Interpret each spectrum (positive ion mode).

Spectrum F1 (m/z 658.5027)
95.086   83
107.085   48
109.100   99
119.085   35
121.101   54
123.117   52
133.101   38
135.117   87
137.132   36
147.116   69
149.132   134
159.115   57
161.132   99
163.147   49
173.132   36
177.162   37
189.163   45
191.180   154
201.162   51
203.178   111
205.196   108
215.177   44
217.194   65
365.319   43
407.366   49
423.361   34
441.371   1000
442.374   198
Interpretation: C40H68NO6+; most likely C40H64O6 as [M+NH4]+. No structure assigned. RT = 1048 s.
Peak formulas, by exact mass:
  95.086 C7H11+
  107.085 C8H11+
  109.100 C8H13+
  147.116 C11H15+
  159.115 C12H15+
  201.162 C15H21+
  205.196 C15H25+
  215.177 C16H23+
  217.194 C16H25+
  365.319 C27H41+
  407.366 C30H47+
  441.371 C30H49O2+

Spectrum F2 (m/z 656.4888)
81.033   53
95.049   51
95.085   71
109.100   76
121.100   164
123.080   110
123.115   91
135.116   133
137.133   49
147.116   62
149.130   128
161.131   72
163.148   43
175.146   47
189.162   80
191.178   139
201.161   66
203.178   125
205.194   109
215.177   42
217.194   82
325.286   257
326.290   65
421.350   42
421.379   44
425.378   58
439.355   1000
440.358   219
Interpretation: C40H66NO6+; most likely C40H62O6 as [M+NH4]+. No structure assigned. RT = 1092 s.
Peak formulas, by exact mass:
  81.033 C5H5O+
  95.049 C6H7O+
  95.085 C7H11+
  109.100 C8H13+
  123.080 C8H11O+
  137.133 C10H17+
  147.116 C11H15+
  175.146 C13H19+
  201.161 C15H21+
  205.194 C15H25+
  215.177 C16H23+
  217.194 C16H25+
  325.286 C24H37+
  421.379 C31H49+
  425.378 C30H49O+
  439.355 C30H47O2+

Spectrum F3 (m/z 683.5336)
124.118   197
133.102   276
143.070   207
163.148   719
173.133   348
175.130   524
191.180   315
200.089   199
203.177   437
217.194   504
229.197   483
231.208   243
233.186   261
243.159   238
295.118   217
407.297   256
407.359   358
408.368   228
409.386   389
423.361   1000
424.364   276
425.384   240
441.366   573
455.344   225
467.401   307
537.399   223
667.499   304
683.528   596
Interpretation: The ion is C42H71N2O5+. Another ion of the same compound would help confirm this. RT = 1041 s.
Peak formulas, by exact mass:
  133.102 C10H13+
  143.070 C7H11O3+
  173.133 C13H17+
  217.194 C16H25+
  229.197 C17H25+
  233.186 C11H25N2O3+
  243.159 C13H23O4+
  407.297 C28H39O2+
  407.359 C25H47N2O2+
  409.386 C30H49+
  441.366 C25H49N2O4+
  455.344 C25H47N2O5+
  467.401 C31H51N2O+
  537.399 C34H53N2O3+
  667.499 C41H67N2O5+ (CH4 lost)
  683.528 C42H71N2O5+ precursor

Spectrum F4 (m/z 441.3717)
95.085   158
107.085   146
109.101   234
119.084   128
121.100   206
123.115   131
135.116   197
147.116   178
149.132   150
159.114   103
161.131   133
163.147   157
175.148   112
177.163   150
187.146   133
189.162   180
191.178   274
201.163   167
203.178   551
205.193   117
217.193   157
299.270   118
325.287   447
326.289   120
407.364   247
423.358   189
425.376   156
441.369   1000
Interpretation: The ion is C30H49O2+. Likely class: Prenol lipids. RT = 1091 s.
Peak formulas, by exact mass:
  95.085 C7H11+
  107.085 C8H11+
  109.101 C8H13+
  119.084 C9H11+
  147.116 C11H15+
  175.148 C13H19+
  177.163 C13H21+
  187.146 C14H19+
  201.163 C15H21+
  205.193 C15H25+
  217.193 C16H25+
  299.270 C22H35+
  325.287 C24H37+
  423.358 C30H47O+ (H2O lost)
  441.369 C30H49O2+ precursor

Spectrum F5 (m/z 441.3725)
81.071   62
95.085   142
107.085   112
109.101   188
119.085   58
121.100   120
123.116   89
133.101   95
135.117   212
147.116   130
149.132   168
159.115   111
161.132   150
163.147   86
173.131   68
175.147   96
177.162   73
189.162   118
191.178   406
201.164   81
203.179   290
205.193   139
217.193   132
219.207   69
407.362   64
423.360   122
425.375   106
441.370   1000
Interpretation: The ion is C30H49O2+. Likely class: Prenol lipids. RT = 1077 s.
Peak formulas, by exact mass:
  81.071 C6H9+
  95.085 C7H11+
  107.085 C8H11+
  109.101 C8H13+
  119.085 C9H11+
  133.101 C10H13+
  147.116 C11H15+
  159.115 C12H15+
  173.131 C13H17+
  175.147 C13H19+
  177.162 C13H21+
  201.164 C15H21+
  205.193 C15H25+
  217.193 C16H25+
  423.360 C30H47O+ (H2O lost)
  441.370 C30H49O2+ precursor

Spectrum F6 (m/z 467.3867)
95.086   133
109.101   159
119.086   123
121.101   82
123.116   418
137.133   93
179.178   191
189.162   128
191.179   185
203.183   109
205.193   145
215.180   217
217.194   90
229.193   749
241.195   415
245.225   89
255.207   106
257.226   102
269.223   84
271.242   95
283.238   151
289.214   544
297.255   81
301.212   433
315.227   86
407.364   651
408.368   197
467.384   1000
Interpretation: The ion is C32H51O2+. RT = 1076 s.
Peak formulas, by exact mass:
  95.086 C7H11+
  109.101 C8H13+
  119.086 C9H11+
  137.133 C10H17+
  179.178 C13H23+
  205.193 C15H25+
  215.180 C16H23+
  217.194 C16H25+
  229.193 C17H25+
  241.195 C18H25+
  245.225 C18H29+
  257.226 C19H29+
  269.223 C20H29+
  271.242 C20H31+
  289.214 C19H29O2+
  297.255 C22H33+
  301.212 C20H29O2+
  407.364 C30H47+ (C2H4O2 lost)
  467.384 C32H51O2+ precursor

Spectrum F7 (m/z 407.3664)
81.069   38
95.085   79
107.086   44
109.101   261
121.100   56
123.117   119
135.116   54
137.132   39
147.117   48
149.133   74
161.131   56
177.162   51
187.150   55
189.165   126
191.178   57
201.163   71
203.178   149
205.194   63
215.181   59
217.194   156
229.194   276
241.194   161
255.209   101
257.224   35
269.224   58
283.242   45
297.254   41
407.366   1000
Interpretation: The ion is C30H47+. RT = 1052 s.
Chance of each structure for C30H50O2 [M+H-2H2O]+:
  Betulin, C=C(C)C1CCC2(CO)CCC3(C)C(CCC4C5(C)CCC(O)C(C)(C)C5CCC43C)C12 0.13
  none of these 0.87
Peak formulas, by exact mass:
  81.069 C6H9+
  95.085 C7H11+
  107.086 C8H11+
  109.101 C8H13+
  137.132 C10H17+
  147.117 C11H15+
  177.162 C13H21+
  201.163 C15H21+
  205.194 C15H25+
  215.181 C16H23+
  217.194 C16H25+
  229.194 C17H25+
  241.194 C18H25+
  255.209 C19H27+
  257.224 C19H29+
  269.224 C20H29+
  283.242 C21H31+
  297.254 C22H33+
  407.366 C30H47+ precursor

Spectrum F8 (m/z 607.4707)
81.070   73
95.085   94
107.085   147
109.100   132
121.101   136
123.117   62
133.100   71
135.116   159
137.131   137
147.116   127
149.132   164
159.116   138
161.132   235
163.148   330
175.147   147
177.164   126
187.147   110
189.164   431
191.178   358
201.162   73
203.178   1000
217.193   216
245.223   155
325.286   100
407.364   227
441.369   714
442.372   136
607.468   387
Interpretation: The ion is C40H63O4+. Likely class: Prenol lipids. RT = 1074 s.
Peak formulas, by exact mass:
  81.070 C6H9+
  95.085 C7H11+
  107.085 C8H11+
  109.100 C8H13+
  133.100 C10H13+
  137.131 C10H17+
  147.116 C11H15+
  159.116 C12H15+
  175.147 C13H19+
  177.164 C13H21+
  187.147 C14H19+
  201.162 C15H21+
  217.193 C16H25+
  245.223 C18H29+
  325.286 C24H37+
  407.364 C30H47+
  441.369 C30H49O2+
  607.468 C40H63O4+ precursor

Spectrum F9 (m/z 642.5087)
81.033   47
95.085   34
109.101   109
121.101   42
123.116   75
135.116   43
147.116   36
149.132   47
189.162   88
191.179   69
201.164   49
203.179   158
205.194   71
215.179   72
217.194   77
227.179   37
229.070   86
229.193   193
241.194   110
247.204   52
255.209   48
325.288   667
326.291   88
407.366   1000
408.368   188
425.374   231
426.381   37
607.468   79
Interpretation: C40H68NO5+; most likely C40H64O5 as [M+NH4]+. No structure assigned. RT = 1042 s.
Peak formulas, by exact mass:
  81.033 C5H5O+
  109.101 C8H13+
  201.164 C15H21+
  205.194 C15H25+
  215.179 C16H23+
  217.194 C16H25+
  229.193 C17H25+
  241.194 C18H25+
  247.204 C17H27O+
  255.209 C19H27+
  325.288 C24H37+
  407.366 C30H47+
  425.374 C30H49O+
  607.468 C40H63O4+ (H2O + NH3 lost)

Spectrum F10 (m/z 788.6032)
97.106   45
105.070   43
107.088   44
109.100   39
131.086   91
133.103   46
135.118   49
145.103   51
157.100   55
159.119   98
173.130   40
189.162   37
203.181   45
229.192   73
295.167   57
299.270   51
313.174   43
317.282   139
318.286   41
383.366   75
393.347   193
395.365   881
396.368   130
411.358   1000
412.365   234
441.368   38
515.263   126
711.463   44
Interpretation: Unknown. RT = 1070 s

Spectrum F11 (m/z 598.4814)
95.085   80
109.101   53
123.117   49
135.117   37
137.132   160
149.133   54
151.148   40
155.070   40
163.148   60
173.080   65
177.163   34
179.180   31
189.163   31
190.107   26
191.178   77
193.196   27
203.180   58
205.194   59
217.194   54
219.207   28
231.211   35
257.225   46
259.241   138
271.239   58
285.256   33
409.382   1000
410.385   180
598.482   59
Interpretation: C38H64NO4+; most likely C38H60O4 as [M+NH4]+. No structure assigned. Likely class: Prenol lipids. RT = 1059 s.
Peak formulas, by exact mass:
  95.085 C7H11+
  109.101 C8H13+
  137.132 C10H17+
  155.070 C8H11O3+
  173.080 C8H13O4+
  205.194 C15H25+
  217.194 C16H25+
  257.225 C19H29+
  259.241 C19H31+
  271.239 C20H31+
  409.382 C30H49+
  598.482 C38H64NO4+ precursor

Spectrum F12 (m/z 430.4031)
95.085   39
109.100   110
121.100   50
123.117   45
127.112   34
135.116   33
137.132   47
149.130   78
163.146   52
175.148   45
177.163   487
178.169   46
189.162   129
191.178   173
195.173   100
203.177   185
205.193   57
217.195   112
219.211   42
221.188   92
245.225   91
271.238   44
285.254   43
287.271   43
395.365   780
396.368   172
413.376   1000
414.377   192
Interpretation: C29H52NO+; most likely C29H48O as [M+NH4]+. No structure assigned. RT = 1083 s.
Peak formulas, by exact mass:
  109.100 C8H13+
  137.132 C10H17+
  175.148 C13H19+
  177.163 C13H21+
  195.173 C13H23O+
  205.193 C15H25+
  217.195 C16H25+
  219.211 C16H27+
  221.188 C15H25O+
  245.225 C18H29+
  285.254 C21H33+
  287.271 C21H35+
  395.365 C29H47+ (H2O + NH3 lost)
  413.376 C29H49O+ (NH3 lost)

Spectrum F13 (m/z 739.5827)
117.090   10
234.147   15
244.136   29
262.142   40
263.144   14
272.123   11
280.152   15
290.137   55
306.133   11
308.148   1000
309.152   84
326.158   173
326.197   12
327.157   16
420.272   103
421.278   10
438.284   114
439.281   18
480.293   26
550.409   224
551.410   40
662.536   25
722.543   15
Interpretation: Unassigned. RT = 1063 s

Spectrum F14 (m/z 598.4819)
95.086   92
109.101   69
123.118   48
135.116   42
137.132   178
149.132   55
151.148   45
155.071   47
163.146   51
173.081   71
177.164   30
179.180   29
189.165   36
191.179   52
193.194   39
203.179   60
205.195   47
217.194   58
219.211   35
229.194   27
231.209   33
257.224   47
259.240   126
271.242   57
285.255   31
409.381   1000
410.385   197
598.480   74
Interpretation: C38H64NO4+; most likely C38H60O4 as [M+NH4]+. No structure assigned. Likely class: Prenol lipids. RT = 1060 s.
Peak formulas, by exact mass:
  95.086 C7H11+
  109.101 C8H13+
  137.132 C10H17+
  151.148 C11H19+
  155.071 C8H11O3+
  173.081 C8H13O4+
  205.195 C15H25+
  217.194 C16H25+
  257.224 C19H29+
  259.240 C19H31+
  271.242 C20H31+
  409.381 C30H49+
  598.480 C38H64NO4+ precursor

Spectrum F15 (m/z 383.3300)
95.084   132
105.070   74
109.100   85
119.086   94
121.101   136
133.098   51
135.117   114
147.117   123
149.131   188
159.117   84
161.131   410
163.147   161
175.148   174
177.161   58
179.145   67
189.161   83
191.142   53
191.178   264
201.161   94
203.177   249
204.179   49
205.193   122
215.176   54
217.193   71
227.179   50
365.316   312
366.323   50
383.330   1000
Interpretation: The ion is C27H43O+. RT = 1092 s.
Peak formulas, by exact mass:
  95.084 C7H11+
  105.070 C8H9+
  109.100 C8H13+
  119.086 C9H11+
  147.117 C11H15+
  159.117 C12H15+
  175.148 C13H19+
  177.161 C13H21+
  191.142 C13H19O+
  201.161 C15H21+
  205.193 C15H25+
  217.193 C16H25+
  227.179 C17H23+
  365.316 C27H41+ (H2O lost)
  383.330 C27H43O+ precursor

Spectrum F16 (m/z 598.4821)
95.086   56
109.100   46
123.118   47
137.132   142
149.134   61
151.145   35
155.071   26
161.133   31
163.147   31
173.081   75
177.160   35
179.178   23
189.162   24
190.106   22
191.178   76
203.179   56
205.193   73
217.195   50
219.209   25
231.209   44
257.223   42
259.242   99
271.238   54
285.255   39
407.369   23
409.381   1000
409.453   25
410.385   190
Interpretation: C38H64NO4+; most likely C38H60O4 as [M+NH4]+. No structure assigned. Likely class: Prenol lipids. RT = 1062 s.
Peak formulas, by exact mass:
  95.086 C7H11+
  109.100 C8H13+
  137.132 C10H17+
  173.081 C8H13O4+
  205.193 C15H25+
  217.195 C16H25+
  231.209 C17H27+
  257.223 C19H29+
  259.242 C19H31+
  271.238 C20H31+
  409.381 C30H49+

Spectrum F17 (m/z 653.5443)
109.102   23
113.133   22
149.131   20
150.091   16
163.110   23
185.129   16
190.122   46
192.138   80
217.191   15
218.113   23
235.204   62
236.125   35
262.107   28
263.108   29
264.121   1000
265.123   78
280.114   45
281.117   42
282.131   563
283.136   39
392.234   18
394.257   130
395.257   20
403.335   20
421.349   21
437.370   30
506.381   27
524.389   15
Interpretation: Unknown. RT = 1068 s

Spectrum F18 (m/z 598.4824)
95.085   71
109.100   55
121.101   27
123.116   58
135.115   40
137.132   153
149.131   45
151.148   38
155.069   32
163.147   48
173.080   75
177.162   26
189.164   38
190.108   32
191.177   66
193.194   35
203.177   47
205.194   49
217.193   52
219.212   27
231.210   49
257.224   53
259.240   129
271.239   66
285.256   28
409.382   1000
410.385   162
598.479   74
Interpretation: C38H64NO4+; most likely C38H60O4 as [M+NH4]+. No structure assigned. Likely class: Prenol lipids. RT = 1061 s.
Peak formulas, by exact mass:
  95.085 C7H11+
  109.100 C8H13+
  137.132 C10H17+
  173.080 C8H13O4+
  205.194 C15H25+
  217.193 C16H25+
  231.210 C17H27+
  257.224 C19H29+
  259.240 C19H31+
  271.239 C20H31+
  409.382 C30H49+
  598.479 C38H64NO4+ precursor

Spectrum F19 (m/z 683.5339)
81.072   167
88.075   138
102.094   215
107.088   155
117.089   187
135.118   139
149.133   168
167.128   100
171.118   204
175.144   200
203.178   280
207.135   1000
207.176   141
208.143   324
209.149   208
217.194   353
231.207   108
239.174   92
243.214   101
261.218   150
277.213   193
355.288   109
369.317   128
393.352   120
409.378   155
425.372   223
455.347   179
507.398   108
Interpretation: The ion is C42H71N2O5+. Another ion of the same compound would help confirm this. RT = 1061 s.
Peak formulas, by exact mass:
  81.072 C6H9+
  88.075 C4H10NO+
  171.118 C13H15+
  175.144 C8H19N2O2+
  207.176 C14H23O+
  209.149 C8H21N2O4+
  217.194 C16H25+
  231.207 C12H27N2O2+
  239.174 C13H23N2O2+
  369.317 C26H41O+
  393.352 C29H45+
  425.372 C25H49N2O3+

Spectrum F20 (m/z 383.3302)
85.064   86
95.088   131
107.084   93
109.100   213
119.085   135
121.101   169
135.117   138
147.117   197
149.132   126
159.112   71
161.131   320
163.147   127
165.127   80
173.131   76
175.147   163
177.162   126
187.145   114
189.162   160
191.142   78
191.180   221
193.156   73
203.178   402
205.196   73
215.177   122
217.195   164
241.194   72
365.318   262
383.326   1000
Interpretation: The ion is C27H43O+. RT = 1076 s.
Peak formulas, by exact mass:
  85.064 C5H9O+
  107.084 C8H11+
  109.100 C8H13+
  119.085 C9H11+
  147.117 C11H15+
  165.127 C11H17O+
  173.131 C13H17+
  175.147 C13H19+
  177.162 C13H21+
  191.142 C13H19O+
  205.196 C15H25+
  215.177 C16H23+
  217.195 C16H25+
  241.194 C18H25+
  365.318 C27H41+ (H2O lost)
  383.326 C27H43O+ precursor

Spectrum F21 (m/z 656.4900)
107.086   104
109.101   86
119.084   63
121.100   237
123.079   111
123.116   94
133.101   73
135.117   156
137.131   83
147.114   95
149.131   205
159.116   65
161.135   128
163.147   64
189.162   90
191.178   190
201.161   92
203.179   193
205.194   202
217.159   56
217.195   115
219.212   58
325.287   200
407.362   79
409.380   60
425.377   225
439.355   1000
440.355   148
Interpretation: C40H66NO6+; most likely C40H62O6 as [M+NH4]+. No structure assigned. RT = 1090 s.
Peak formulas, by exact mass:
  107.086 C8H11+
  109.101 C8H13+
  119.084 C9H11+
  123.079 C8H11O+
  133.101 C10H13+
  137.131 C10H17+
  159.116 C12H15+
  201.161 C15H21+
  205.194 C15H25+
  217.159 C15H21O+
  217.195 C16H25+
  219.212 C16H27+
  325.287 C24H37+
  407.362 C30H47+
  409.380 C30H49+
  425.377 C30H49O+
  439.355 C30H47O2+
  440.355 C29H46NO2+

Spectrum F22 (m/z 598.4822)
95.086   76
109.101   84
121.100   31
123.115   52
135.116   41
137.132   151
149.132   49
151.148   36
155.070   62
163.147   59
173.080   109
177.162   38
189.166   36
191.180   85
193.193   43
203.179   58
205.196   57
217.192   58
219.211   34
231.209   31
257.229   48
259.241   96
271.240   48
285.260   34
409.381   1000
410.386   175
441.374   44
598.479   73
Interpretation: C38H64NO4+; most likely C38H60O4 as [M+NH4]+. No structure assigned. Likely class: Prenol lipids. RT = 1058 s.
Peak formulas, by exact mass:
  95.086 C7H11+
  109.101 C8H13+
  137.132 C10H17+
  155.070 C8H11O3+
  173.080 C8H13O4+
  193.193 C14H25+
  205.196 C15H25+
  217.192 C16H25+
  257.229 C19H29+
  259.241 C19H31+
  271.240 C20H31+
  409.381 C30H49+
  441.374 C30H49O2+
  598.479 C38H64NO4+ precursor

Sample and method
Source given for the study: eudicotyledons
MS platform: Maxis II q-TOF
Preparation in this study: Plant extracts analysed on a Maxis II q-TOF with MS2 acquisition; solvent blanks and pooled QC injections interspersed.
Dataset: Various plant parts
Accession: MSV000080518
